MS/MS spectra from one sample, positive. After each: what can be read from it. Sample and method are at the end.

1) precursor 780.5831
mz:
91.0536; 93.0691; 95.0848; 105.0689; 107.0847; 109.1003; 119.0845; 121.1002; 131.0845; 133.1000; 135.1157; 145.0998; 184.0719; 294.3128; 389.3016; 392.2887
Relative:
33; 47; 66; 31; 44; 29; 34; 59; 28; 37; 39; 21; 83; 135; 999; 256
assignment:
-; C7H9+; C7H11+; -; C8H11+; -; -; C9H13+; -; -; -; -; C5H15NO4P+; C20H40N+; C25H41O3+; C20H43NO4P+
Interpretation: The ion is C45H83NO7P+. Eluted at 52.3 min.

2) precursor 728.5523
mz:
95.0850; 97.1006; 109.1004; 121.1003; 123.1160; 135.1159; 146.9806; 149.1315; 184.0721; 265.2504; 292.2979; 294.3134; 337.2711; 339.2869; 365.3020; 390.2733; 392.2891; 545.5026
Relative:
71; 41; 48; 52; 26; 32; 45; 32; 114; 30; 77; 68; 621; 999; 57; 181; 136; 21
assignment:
C7H11+; C7H13+; C8H13+; C9H13+; -; -; -; -; C5H15NO4P+; -; C20H38N+; C20H40N+; C21H37O3+; C21H39O3+; C23H41O3+; C20H41NO4P+; C20H43NO4P+; -
Interpretation: Ion C41H79NO7P+, likely [M+H]+ of C41H78NO7P; structure open. Likely class: Glycerophospholipids. Eluted at 52.3 min.

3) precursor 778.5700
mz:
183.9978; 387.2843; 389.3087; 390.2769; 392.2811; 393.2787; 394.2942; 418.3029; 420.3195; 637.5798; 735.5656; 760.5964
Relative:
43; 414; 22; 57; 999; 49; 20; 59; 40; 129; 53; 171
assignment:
-; -; -; C27H36NO+; -; -; -; -; -; -; C44H80O6P+; -
Interpretation: The ion is C45H81NO7P+. Likely class: Glycerophospholipids. Eluted at 52.8 min.

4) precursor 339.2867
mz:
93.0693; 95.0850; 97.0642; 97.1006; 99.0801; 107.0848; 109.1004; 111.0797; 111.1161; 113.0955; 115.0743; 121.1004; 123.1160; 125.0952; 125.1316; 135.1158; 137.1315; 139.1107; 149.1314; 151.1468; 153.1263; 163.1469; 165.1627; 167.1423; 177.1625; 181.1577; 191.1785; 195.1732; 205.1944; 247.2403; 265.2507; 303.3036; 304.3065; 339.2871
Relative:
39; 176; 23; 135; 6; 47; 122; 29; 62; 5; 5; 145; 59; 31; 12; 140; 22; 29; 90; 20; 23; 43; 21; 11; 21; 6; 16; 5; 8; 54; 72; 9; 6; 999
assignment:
C7H9+; C7H11+; C6H9O+; C7H13+; -; C8H11+; C8H13+; C7H11O+; C8H15+; -; -; C9H13+; C9H15+; C8H13O+; C9H17+; C10H15+; C10H17+; C9H15O+; C11H17+; C11H19+; C10H17O+; C12H19+; C12H21+; C11H19O+; C13H21+; -; C14H23+; -; C15H25+; C18H31+; C18H33O+; -; -; C21H39O3+ (precursor)
Interpretation: The ion is C21H39O3+. May be an in-source fragment. Eluted at 53.4 min.

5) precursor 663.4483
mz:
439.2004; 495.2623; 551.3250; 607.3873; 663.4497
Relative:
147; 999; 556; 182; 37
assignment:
C26H32O4P+; C30H40O4P+; C34H48O4P+; C38H56O4P+; C42H64O4P+ (precursor)
Interpretation: [M+H]+, C42H63O4P, CC(C)(C)c1cc(C(C)(C)C)ccc1OP(=O)(Oc1ccc(C(C)(C)C)cc1C(C)(C)C)Oc1ccc(C(C)(C)C)cc1C(C)(C)C, Tris(2,4-di-tert-butylphenyl)phosphate [level 2]. Class: Organic acids and derivatives / Organic phosphoric acids and derivatives. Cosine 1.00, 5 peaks. Eluted at 55.3 min.

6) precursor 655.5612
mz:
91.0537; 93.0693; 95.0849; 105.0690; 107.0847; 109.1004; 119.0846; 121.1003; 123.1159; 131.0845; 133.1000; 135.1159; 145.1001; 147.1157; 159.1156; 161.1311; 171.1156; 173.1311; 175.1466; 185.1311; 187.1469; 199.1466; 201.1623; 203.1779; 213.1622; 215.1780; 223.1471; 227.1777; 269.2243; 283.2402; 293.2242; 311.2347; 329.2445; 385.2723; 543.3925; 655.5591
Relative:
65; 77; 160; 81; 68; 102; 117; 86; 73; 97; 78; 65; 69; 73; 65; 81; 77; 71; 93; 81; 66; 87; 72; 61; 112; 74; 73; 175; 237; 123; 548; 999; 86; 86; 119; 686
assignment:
C7H7+; C7H9+; C7H11+; C8H9+; C8H11+; C8H13+; C9H11+; C9H13+; C9H15+; C10H11+; C10H13+; C10H15+; C11H13+; C11H15+; C12H15+; C12H17+; C13H15+; C13H17+; C13H19+; C14H17+; C14H19+; C15H19+; C15H21+; C15H23+; C16H21+; C16H23+; C17H19+; C17H23+; C20H29+; C21H31+; C22H29+; C22H31O+; C22H33O2+; -; -; C43H75O4+ (precursor)
Interpretation: The ion is C43H75O4+. Likely class: Glycerolipids. Eluted at 56.5 min.

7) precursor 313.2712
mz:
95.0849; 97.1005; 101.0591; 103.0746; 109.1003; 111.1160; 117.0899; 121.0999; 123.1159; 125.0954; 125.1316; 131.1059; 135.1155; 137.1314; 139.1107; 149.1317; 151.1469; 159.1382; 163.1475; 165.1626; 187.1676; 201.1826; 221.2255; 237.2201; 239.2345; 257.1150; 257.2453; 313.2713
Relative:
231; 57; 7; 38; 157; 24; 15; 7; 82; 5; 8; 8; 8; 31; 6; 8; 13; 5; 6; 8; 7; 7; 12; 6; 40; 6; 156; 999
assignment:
C7H11+; C7H13+; -; C5H11O2+; C8H13+; C8H15+; C6H13O2+; -; C9H15+; -; -; -; -; C10H17+; -; -; C11H19+; -; -; -; -; -; C16H29+; -; C16H31O+; -; C16H33O2+; C19H37O3+ (precursor)
Interpretation: The ion is C19H37O3+. Likely class: Glycerolipids. Eluted at 57.0 min.

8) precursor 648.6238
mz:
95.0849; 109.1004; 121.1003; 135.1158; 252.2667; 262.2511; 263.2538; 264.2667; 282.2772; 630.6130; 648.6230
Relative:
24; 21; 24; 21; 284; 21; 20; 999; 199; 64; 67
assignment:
-; -; -; -; C17H34N+; -; -; C18H34N+; C18H36NO+; C42H80NO2+; C42H82NO3+ (precursor)
Interpretation: Head-group and chain ions give ceramide: Cer 18:1;O2/24:1, C42H81NO3, [M+H]+. Eluted at 57.0 min.

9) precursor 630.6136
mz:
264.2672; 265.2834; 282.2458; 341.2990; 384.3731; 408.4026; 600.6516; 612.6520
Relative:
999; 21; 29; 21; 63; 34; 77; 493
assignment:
C18H34N+; -; -; -; -; -; -; -
Interpretation: ceramide; Cer 18:1;O2/24:1; C42H81NO3; [M+H-H2O]+. Eluted at 57.3 min.

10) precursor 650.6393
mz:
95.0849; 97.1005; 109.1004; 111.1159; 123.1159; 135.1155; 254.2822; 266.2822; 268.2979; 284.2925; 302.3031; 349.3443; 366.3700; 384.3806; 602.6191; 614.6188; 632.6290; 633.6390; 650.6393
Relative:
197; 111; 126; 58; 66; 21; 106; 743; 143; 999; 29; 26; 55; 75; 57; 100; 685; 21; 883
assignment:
C7H11+; C7H13+; C8H13+; C8H15+; C9H15+; -; C17H36N+; C18H36N+; C18H38N+; C18H38NO+; -; -; C24H48NO+; C24H50NO2+; C41H80NO+; C42H80NO+; C42H82NO2+; -; C42H84NO3+ (precursor)
Interpretation: The ion is C42H84NO3+. Likely class: Sphingolipids. Eluted at 58.4 min.

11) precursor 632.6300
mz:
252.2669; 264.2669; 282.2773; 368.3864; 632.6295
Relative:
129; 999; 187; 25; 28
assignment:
C17H34N+; C18H34N+; C18H36NO+; -; C42H82NO2+ (precursor)
Interpretation: The ion is C42H82NO2+. Likely class: Sphingolipids. Eluted at 60.7 min.

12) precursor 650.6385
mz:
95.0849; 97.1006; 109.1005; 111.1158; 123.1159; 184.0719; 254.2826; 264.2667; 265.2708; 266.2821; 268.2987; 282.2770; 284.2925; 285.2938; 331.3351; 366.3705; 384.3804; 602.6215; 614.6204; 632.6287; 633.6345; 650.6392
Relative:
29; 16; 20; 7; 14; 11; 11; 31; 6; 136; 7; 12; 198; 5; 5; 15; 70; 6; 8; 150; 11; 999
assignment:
C7H11+; C7H13+; C8H13+; -; C9H15+; -; C17H36N+; C18H34N+; -; C18H36N+; -; C18H36NO+; C18H38NO+; -; -; C24H48NO+; C24H50NO2+; -; -; C42H82NO2+; -; C42H84NO3+ (precursor)
Interpretation: The ion is C42H84NO3+. Likely class: Sphingolipids. Eluted at 60.7 min.

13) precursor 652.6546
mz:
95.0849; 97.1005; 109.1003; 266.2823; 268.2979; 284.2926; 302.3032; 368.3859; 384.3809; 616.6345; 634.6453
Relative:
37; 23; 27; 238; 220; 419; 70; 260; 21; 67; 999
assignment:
C7H11+; C7H13+; C8H13+; C18H36N+; C18H38N+; C18H38NO+; C18H40NO2+; C24H50NO+; -; C42H82NO+; C42H84NO2+
Interpretation: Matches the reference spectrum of Cer 42:0;O2: C42H85NO3, ion [M+H]+. Only the total of carbons and double bonds is known. Eluted at 61.5 min.

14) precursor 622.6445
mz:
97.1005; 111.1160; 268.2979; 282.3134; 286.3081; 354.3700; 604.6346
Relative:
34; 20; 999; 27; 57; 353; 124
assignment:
-; -; C18H38N+; -; C18H40NO+; C23H48NO+; C41H82NO+
Interpretation: Ion C41H84NO2+, likely [M+H]+ of C41H83NO2; structure open. Likely class: Fatty Acyls. Eluted at 61.8 min.
Possible structures for C41H83NO2 [M+H]+ (probability): CCCCCCCCCCCCCCCCCCCCCCC(=O)NC(C)C(O)CCCCCCCCCCCCCCC (in silico), p=19%; none of these, p=81%

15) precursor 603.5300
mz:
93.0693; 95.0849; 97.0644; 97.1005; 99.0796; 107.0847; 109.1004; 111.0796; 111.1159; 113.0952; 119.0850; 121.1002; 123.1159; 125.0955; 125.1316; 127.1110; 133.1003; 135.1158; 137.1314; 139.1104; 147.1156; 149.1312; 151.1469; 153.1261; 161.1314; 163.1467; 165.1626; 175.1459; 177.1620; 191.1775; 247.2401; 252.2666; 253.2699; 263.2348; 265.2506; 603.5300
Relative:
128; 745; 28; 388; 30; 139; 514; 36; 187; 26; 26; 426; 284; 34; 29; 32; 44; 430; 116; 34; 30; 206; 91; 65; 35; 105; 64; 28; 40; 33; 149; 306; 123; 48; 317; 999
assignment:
C7H9+; C7H11+; -; C7H13+; -; C8H11+; C8H13+; C7H11O+; C8H15+; -; -; C9H13+; C9H15+; C8H13O+; -; C8H15O+; C10H13+; C10H15+; C10H17+; C9H15O+; C11H15+; C11H17+; C11H19+; C10H17O+; C12H17+; C12H19+; C12H21+; -; C13H21+; C14H23+; C18H31+; -; -; C18H31O+; C18H33O+; C39H71O4+ (precursor)
Interpretation: Ion C39H71O4+, likely [M+H-H2O]+ of C39H72O5; structure open. Eluted at 61.9 min.

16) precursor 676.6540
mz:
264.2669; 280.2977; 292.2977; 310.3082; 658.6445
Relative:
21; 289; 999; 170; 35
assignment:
-; C19H38N+; C20H38N+; C20H40NO+; -
Interpretation: Ion C44H86NO3+, likely [M+H]+ of C44H85NO3; structure open. Eluted at 62.1 min.

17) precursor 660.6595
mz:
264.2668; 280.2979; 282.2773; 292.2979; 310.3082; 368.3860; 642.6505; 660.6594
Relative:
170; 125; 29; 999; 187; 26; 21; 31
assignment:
C18H34N+; C19H38N+; -; C20H38N+; C20H40NO+; -; -; C44H86NO2+ (precursor)
Interpretation: The ion is C44H86NO2+. Likely class: Sphingolipids. Eluted at 63.1 min.

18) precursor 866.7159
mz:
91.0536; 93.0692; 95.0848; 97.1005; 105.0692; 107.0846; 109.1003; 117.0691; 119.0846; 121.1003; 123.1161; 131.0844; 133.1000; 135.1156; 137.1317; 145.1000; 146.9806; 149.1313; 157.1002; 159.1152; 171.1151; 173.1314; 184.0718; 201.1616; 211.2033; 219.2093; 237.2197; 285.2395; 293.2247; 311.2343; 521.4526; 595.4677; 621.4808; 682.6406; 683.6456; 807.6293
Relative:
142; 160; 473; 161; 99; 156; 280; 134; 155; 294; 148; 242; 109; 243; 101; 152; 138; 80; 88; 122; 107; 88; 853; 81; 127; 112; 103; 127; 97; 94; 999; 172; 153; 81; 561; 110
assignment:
C7H7+; C7H9+; C7H11+; C7H13+; C8H9+; C8H11+; C8H13+; C9H9+; C9H11+; C9H13+; C9H15+; C10H11+; C10H13+; C10H15+; C10H17+; C11H13+; -; C11H17+; C12H13+; C12H15+; C13H15+; C13H17+; -; C15H21+; C14H27O+; C16H27+; C16H29O+; C17H33O3+; C22H29+; C22H31O+; C33H61O4+; C39H63O4+; -; -; C50H83+; -
Interpretation: [M+NH4]+ of TG 52:7, C55H92O6 (rule-based lipid annotation). Eluted at 63.9 min.

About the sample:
Source: Homo sapiens
Acquired on: LTQ Orbitrap Velos
Study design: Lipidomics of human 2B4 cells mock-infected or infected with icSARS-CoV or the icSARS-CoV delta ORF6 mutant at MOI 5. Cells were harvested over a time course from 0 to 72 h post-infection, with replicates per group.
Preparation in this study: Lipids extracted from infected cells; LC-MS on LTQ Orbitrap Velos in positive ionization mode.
Sample: method: lipidomics, positive ionization, LTQ Orbitrap Velos; treatment: icSARS-CoV delta ORF6 mutant infection; material: cells; time: 36 h post-infection; strain: 2B4; dose: MOI 5
Dataset: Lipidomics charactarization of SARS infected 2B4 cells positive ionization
